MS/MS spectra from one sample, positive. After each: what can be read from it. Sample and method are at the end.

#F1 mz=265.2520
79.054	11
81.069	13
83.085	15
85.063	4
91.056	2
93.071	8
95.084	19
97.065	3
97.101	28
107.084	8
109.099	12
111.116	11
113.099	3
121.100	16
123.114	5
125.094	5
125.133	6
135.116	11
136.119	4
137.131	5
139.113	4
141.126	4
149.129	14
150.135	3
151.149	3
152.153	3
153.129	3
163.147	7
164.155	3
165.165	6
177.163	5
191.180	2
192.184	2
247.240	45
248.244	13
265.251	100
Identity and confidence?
The ion is C18H33O+. Likely class: Fatty Acyls. (p = 1.00). Eluted at 5.4 min.
Peaks: m/z 265.251 C18H33O+ precursor; m/z 247.240 C18H31+ loss of H2O; m/z 191.180 C14H23+ loss of C4H10O; m/z 177.163 C13H21+ loss of C5H12O; m/z 163.147 C12H19+; m/z 151.149 C11H19+; m/z 137.131 C10H17+; m/z 135.116 C10H15+; m/z 125.133 C9H17+; m/z 111.116 C8H15+; m/z 107.084 C8H11+; m/z 97.101 C7H13+; m/z 97.065 C6H9O+; m/z 95.084 C7H11+; m/z 83.085 C6H11+; m/z 81.069 C6H9+; m/z 79.054 C6H7+

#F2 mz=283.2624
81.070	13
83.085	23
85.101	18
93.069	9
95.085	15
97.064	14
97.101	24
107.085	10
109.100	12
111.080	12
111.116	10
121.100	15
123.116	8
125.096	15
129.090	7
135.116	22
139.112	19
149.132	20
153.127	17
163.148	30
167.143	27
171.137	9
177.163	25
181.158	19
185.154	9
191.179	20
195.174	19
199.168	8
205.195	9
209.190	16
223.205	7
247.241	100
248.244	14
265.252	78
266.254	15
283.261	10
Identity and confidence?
The ion is C18H35O2+. (p = 1.00). Eluted at 5.5 min.
Peaks: m/z 283.261 C18H35O2+ precursor; m/z 265.252 C18H33O+ loss of H2O; m/z 247.241 C18H31+ loss of 2 H2O; m/z 223.205 C15H27O+ loss of C3H8O; m/z 209.190 C14H25O+ loss of C4H10O; m/z 205.195 C15H25+ loss of C3H10O2; m/z 199.168 C12H23O2+ loss of C6H12; m/z 195.174 C13H23O+ loss of C5H12O; m/z 185.154 C11H21O2+ loss of C7H14; m/z 181.158 C12H21O+; m/z 171.137 C10H19O2+; m/z 167.143 C11H19O+; m/z 153.127 C10H17O+; m/z 149.132 C11H17+; m/z 139.112 C9H15O+; m/z 135.116 C10H15+; m/z 129.090 C7H13O2+; m/z 125.096 C8H13O+; m/z 123.116 C9H15+; m/z 121.100 C9H13+; m/z 111.116 C8H15+; m/z 111.080 C7H11O+; m/z 107.085 C8H11+; m/z 97.101 C7H13+; m/z 97.064 C6H9O+; m/z 95.085 C7H11+; m/z 93.069 C7H9+; m/z 85.101 C6H13+; m/z 83.085 C6H11+; m/z 81.070 C6H9+

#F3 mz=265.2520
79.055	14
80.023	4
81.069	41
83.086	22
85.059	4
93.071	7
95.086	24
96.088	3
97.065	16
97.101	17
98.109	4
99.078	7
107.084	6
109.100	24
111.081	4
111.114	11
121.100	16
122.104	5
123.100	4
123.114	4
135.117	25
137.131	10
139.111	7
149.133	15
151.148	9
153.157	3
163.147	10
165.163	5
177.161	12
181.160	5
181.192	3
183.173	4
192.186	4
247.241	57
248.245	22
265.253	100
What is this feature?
The ion is C18H33O+. Likely class: Fatty Acyls. (p = 1.00). Eluted at 5.5 min.
Peaks: m/z 265.253 C18H33O+ precursor; m/z 247.241 C18H31+ loss of H2O; m/z 183.173 C12H23O+ loss of C6H10; m/z 165.163 C12H21+; m/z 163.147 C12H19+; m/z 151.148 C11H19+; m/z 149.133 C11H17+; m/z 139.111 C9H15O+; m/z 135.117 C10H15+; m/z 121.100 C9H13+; m/z 107.084 C8H11+; m/z 97.101 C7H13+; m/z 97.065 C6H9O+; m/z 95.086 C7H11+; m/z 83.086 C6H11+; m/z 81.069 C6H9+; m/z 79.055 C6H7+

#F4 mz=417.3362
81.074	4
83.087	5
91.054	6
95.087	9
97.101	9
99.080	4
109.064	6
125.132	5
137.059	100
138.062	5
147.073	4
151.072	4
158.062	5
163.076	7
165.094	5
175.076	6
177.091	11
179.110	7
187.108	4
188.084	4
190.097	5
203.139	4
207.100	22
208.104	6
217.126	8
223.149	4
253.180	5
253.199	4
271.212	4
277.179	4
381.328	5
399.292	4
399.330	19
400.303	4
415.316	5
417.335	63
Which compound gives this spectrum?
The ion is C27H45O3+. (p = 0.95). Eluted at 5.5 min.
Peaks: m/z 417.335 C27H45O3+ precursor; m/z 277.179 C17H25O3+; m/z 253.180 C15H25O3+; m/z 223.149 C17H19+; m/z 207.100 C12H15O3+; m/z 177.091 C11H13O2+; m/z 163.076 C10H11O2+; m/z 137.059 C8H9O2+; m/z 125.132 C9H17+; m/z 109.064 C7H9O+; m/z 97.101 C7H13+; m/z 95.087 C7H11+; m/z 91.054 C7H7+

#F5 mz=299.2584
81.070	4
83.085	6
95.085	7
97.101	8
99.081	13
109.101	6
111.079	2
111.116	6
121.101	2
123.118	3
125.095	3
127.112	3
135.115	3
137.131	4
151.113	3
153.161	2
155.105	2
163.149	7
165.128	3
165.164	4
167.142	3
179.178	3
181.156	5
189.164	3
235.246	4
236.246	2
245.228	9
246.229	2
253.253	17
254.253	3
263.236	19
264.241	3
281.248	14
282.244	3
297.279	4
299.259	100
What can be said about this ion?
Ion C18H35O3+, likely [M+H]+ of C18H34O3; structure open. (p = 0.84). Eluted at 5.5 min.
Peaks: m/z 299.259 C18H35O3+ precursor; m/z 281.248 C18H33O2+ loss of H2O; m/z 263.236 C18H31O+ loss of 2 H2O; m/z 253.253 C17H33O+ loss of CH2O2; m/z 245.228 C18H29+ loss of 3 H2O; m/z 179.178 C13H23+; m/z 167.142 C11H19O+; m/z 165.164 C12H21+; m/z 137.131 C10H17+; m/z 127.112 C8H15O+; m/z 125.095 C8H13O+; m/z 121.101 C9H13+; m/z 111.116 C8H15+; m/z 109.101 C8H13+; m/z 99.081 C6H11O+; m/z 97.101 C7H13+; m/z 95.085 C7H11+; m/z 83.085 C6H11+; m/z 81.070 C6H9+

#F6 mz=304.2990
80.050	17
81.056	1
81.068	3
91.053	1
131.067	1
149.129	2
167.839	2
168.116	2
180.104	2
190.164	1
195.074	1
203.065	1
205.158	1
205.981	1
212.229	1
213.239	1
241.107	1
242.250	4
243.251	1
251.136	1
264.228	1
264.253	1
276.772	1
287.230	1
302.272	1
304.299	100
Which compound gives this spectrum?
The ion is C21H38N+. Likely class: Pyridines and derivatives. (p = 0.98). Eluted at 5.6 min.
Peaks: m/z 304.299 C21H38N+ precursor; m/z 91.053 C7H7+; m/z 80.050 C5H6N+

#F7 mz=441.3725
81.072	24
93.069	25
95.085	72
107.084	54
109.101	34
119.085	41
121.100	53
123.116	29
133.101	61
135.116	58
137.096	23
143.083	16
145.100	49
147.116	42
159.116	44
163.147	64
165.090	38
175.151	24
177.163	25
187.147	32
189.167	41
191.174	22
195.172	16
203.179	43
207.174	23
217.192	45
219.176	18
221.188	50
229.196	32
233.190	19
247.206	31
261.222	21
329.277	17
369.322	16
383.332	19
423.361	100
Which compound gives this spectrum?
Formula C30H48O2, ion [M+H]+. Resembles Soyaspongenol C (C12(C)CCC(O)C(C)(CO)C1CCC1(C)C2CC=C2C3CC(C)(C)C=CC3(C)CCC21C) but not peak for peak; possibly an isomer. Class: Lipids and lipid-like molecules > Prenol lipids. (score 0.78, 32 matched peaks). Eluted at 5.6 min.
Peaks: m/z 423.361 C30H47O+ loss of H2O; m/z 247.206 C17H27O+; m/z 233.190 C16H25O+; m/z 229.196 C17H25+; m/z 221.188 C15H25O+; m/z 203.179 C15H23+; m/z 187.147 C14H19+; m/z 177.163 C13H21+; m/z 163.147 C12H19+; m/z 159.116 C12H15+; m/z 147.116 C11H15+; m/z 145.100 C11H13+; m/z 135.116 C10H15+; m/z 133.101 C10H13+; m/z 123.116 C9H15+; m/z 119.085 C9H11+; m/z 109.101 C8H13+; m/z 107.084 C8H11+; m/z 95.085 C7H11+; m/z 93.069 C7H9+

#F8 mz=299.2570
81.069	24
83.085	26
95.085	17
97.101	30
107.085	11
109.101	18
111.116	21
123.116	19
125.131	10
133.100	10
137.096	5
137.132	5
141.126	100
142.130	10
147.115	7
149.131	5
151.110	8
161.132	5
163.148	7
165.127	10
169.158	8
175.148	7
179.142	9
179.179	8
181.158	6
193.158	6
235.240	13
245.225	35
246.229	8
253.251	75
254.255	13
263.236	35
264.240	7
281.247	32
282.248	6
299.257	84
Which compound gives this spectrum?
The ion is C18H35O3+. Likely class: Fatty Acyls. (p = 1.00). Eluted at 5.6 min.
Peaks: m/z 299.257 C18H35O3+ precursor; m/z 281.247 C18H33O2+ loss of H2O; m/z 263.236 C18H31O+ loss of 2 H2O; m/z 253.251 C17H33O+ loss of CH2O2; m/z 245.225 C18H29+ loss of 3 H2O; m/z 235.240 C17H31+ loss of CH2O2 + H2O; m/z 181.158 C12H21O+; m/z 179.179 C13H23+; m/z 169.158 C11H21O+; m/z 163.148 C12H19+; m/z 161.132 C12H17+; m/z 149.131 C11H17+; m/z 141.126 C9H17O+; m/z 137.132 C10H17+; m/z 137.096 C9H13O+; m/z 133.100 C10H13+; m/z 125.131 C9H17+; m/z 123.116 C9H15+; m/z 111.116 C8H15+; m/z 109.101 C8H13+; m/z 107.085 C8H11+; m/z 97.101 C7H13+; m/z 95.085 C7H11+; m/z 83.085 C6H11+; m/z 81.069 C6H9+

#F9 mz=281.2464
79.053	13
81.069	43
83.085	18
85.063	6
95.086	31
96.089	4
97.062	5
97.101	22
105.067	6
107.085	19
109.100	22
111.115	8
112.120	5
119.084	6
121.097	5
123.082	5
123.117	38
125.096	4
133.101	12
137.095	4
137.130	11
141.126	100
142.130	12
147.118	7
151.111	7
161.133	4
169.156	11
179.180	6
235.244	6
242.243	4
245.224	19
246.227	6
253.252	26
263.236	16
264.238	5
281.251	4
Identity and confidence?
The ion is C18H33O2+. (p = 1.00). Eluted at 5.7 min.
Peaks: m/z 263.236 C18H31O+ loss of H2O; m/z 253.252 C17H33O+ loss of CO; m/z 179.180 C13H23+; m/z 151.111 C10H15O+; m/z 147.118 C11H15+; m/z 141.126 C9H17O+; m/z 133.101 C10H13+; m/z 125.096 C8H13O+; m/z 123.117 C9H15+; m/z 119.084 C9H11+; m/z 107.085 C8H11+; m/z 97.101 C7H13+; m/z 95.086 C7H11+; m/z 83.085 C6H11+; m/z 81.069 C6H9+

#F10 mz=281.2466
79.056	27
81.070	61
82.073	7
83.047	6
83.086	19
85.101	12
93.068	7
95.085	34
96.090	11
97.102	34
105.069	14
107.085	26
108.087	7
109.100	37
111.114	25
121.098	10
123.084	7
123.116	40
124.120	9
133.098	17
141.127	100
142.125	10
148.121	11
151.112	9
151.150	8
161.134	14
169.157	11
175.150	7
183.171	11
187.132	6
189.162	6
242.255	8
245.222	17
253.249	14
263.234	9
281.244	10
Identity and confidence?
The ion is C18H33O2+. (p = 1.00). Eluted at 5.7 min.
Peaks: m/z 281.244 C18H33O2+ precursor; m/z 169.157 C11H21O+; m/z 151.112 C10H15O+; m/z 141.127 C9H17O+; m/z 123.116 C9H15+; m/z 107.085 C8H11+; m/z 105.069 C8H9+; m/z 97.102 C7H13+; m/z 95.085 C7H11+; m/z 85.101 C6H13+; m/z 83.086 C6H11+; m/z 81.070 C6H9+

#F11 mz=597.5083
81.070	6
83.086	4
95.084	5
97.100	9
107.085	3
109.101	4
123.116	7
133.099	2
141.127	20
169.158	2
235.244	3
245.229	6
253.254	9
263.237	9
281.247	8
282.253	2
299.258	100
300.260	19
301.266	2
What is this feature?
The ion is C36H69O6+. Likely class: Fatty Acyls. (p = 1.00). Eluted at 5.7 min.
Peaks: m/z 299.258 C18H35O3+; m/z 281.247 C18H33O2+; m/z 263.237 C18H31O+; m/z 141.127 C9H17O+; m/z 123.116 C9H15+; m/z 97.100 C7H13+; m/z 83.086 C6H11+; m/z 81.070 C6H9+

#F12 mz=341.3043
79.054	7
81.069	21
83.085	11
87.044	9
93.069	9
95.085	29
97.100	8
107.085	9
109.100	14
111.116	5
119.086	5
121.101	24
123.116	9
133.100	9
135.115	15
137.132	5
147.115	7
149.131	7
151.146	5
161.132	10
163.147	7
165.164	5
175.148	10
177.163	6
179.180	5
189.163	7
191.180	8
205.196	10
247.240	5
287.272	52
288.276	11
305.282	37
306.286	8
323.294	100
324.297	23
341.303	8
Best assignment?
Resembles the [M+H-2H2O]+ spectrum of 5beta-Bufol (CC(CCCC(C)(O)CO)C1CCC2C3C(O)CC4CC(O)CCC4(C)C3CC(O)C12C, m/z 417.3363); the precursor differs by -C6H4. Ion formula C21H41O3+. Treat the relationship as a lead only. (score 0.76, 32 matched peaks). Eluted at 5.7 min.
Peaks: m/z 341.303 C21H41O3+ precursor; m/z 323.294 C21H39O2+ loss of H2O; m/z 305.282 C21H37O+ loss of 2 H2O; m/z 287.272 C21H35+ loss of 3 H2O; m/z 179.180 C13H23+; m/z 177.163 C13H21+; m/z 175.148 C13H19+; m/z 165.164 C12H21+; m/z 161.132 C12H17+; m/z 149.131 C11H17+; m/z 137.132 C10H17+; m/z 133.100 C10H13+; m/z 123.116 C9H15+; m/z 121.101 C9H13+; m/z 119.086 C9H11+; m/z 111.116 C8H15+; m/z 109.100 C8H13+; m/z 107.085 C8H11+; m/z 97.100 C7H13+; m/z 95.085 C7H11+; m/z 83.085 C6H11+; m/z 81.069 C6H9+

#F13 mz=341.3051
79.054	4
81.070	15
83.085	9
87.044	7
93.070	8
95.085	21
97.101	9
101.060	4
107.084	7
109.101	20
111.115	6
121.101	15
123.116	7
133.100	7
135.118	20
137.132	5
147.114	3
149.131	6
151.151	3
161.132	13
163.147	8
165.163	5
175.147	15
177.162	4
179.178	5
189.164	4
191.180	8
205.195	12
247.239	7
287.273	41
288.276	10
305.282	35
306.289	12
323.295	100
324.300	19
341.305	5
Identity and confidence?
Ion C21H41O3+, likely [M+H]+ of C21H40O3; structure open. (p = 0.97). Eluted at 5.7 min.
Peaks: m/z 341.305 C21H41O3+ precursor; m/z 323.295 C21H39O2+ loss of H2O; m/z 305.282 C21H37O+ loss of 2 H2O; m/z 287.273 C21H35+ loss of 3 H2O; m/z 179.178 C13H23+; m/z 175.147 C13H19+; m/z 165.163 C12H21+; m/z 163.147 C12H19+; m/z 161.132 C12H17+; m/z 149.131 C11H17+; m/z 137.132 C10H17+; m/z 135.118 C10H15+; m/z 133.100 C10H13+; m/z 123.116 C9H15+; m/z 121.101 C9H13+; m/z 109.101 C8H13+; m/z 107.084 C8H11+; m/z 97.101 C7H13+; m/z 95.085 C7H11+; m/z 93.070 C7H9+; m/z 87.044 C4H7O2+; m/z 83.085 C6H11+; m/z 81.070 C6H9+; m/z 79.054 C6H7+
Chance of each structure for C21H40O3 [M+H]+: henicosa-12,15-diene-1,2,4-triol, CCCCCC=CCC=CCCCCCCCC(O)CC(O)CO 27%; henicosa-12,15-diene-1,2,3-triol, CCCCCC=CCC=CCCCCCCCCC(O)C(O)CO 5%; something else 68%

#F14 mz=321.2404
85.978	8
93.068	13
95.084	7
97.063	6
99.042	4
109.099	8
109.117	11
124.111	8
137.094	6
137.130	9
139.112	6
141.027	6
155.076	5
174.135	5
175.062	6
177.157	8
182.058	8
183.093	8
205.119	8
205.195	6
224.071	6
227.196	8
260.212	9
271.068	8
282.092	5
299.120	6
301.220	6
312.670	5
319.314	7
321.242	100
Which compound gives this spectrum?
Unassigned. Eluted at 5.7 min.

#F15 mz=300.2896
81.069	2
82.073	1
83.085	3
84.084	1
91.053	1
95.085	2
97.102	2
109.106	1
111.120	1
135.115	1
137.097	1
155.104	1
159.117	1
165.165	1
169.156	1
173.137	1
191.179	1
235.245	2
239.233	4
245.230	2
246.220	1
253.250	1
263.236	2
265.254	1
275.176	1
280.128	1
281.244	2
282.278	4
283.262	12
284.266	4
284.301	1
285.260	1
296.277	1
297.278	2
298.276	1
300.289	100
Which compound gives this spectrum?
The ion is C18H38NO2+. (p = 1.00). Eluted at 5.8 min.
Peaks: m/z 300.289 C18H38NO2+ precursor; m/z 283.262 C18H35O2+ loss of NH3; m/z 282.278 C18H36NO+ loss of H2O; m/z 253.250 C17H33O+ loss of CH5NO; m/z 137.097 C9H13O+; m/z 135.115 C10H15+; m/z 97.102 C7H13+; m/z 95.085 C7H11+; m/z 91.053 C7H7+; m/z 83.085 C6H11+; m/z 81.069 C6H9+
Chance of each structure for C18H37NO2 [M+H]+: Palmitoylethanolamide, CCCCCCCCCCCCCCCC(=O)NCCO 10%; something else 90%

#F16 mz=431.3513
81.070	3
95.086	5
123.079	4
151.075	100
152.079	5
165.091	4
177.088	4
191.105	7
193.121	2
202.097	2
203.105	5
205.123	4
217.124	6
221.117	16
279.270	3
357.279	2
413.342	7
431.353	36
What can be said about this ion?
The ion is C28H47O3+. (p = 1.00). Eluted at 5.8 min.
Peaks: m/z 431.353 C28H47O3+ precursor; m/z 413.342 C28H45O2+ loss of H2O; m/z 221.117 C13H17O3+; m/z 191.105 C12H15O2+; m/z 151.075 C9H11O2+; m/z 95.086 C7H11+

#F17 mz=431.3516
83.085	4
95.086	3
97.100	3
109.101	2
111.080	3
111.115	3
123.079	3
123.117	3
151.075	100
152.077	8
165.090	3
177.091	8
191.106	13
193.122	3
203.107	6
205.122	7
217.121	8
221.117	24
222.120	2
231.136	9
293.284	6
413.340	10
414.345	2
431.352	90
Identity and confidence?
The ion is C28H47O3+. Likely class: Prenol lipids. (p = 1.00). Eluted at 5.8 min.
Peaks: m/z 431.352 C28H47O3+ precursor; m/z 413.340 C28H45O2+ loss of H2O; m/z 293.284 C20H37O+; m/z 231.136 C15H19O2+; m/z 221.117 C13H17O3+; m/z 217.121 C14H17O2+; m/z 205.122 C13H17O2+; m/z 203.107 C13H15O2+; m/z 191.106 C12H15O2+; m/z 177.091 C11H13O2+; m/z 151.075 C9H11O2+

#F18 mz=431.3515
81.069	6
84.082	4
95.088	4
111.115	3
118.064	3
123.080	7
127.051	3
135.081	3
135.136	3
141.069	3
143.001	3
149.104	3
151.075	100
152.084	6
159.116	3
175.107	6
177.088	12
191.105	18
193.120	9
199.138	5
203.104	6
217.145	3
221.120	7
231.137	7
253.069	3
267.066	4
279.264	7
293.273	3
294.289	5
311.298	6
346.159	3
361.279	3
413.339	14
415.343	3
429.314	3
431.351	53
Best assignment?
The ion is C28H47O3+. (p = 0.92). Eluted at 5.8 min.
Peaks: m/z 431.351 C28H47O3+ precursor; m/z 413.339 C28H45O2+ loss of H2O; m/z 231.137 C15H19O2+; m/z 191.105 C12H15O2+; m/z 151.075 C9H11O2+; m/z 123.080 C8H11O+; m/z 81.069 C6H9+

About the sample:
Organism: Homo sapiens
Acquired on: maXis
Study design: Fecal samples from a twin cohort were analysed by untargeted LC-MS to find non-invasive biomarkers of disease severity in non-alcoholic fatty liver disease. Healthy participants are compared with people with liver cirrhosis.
Clinical group: healthy
Material: feces
Extract: methanol-water (1:1)
Method: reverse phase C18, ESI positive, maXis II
Data set: twin study
Tags: fecal, NAFLD, twins
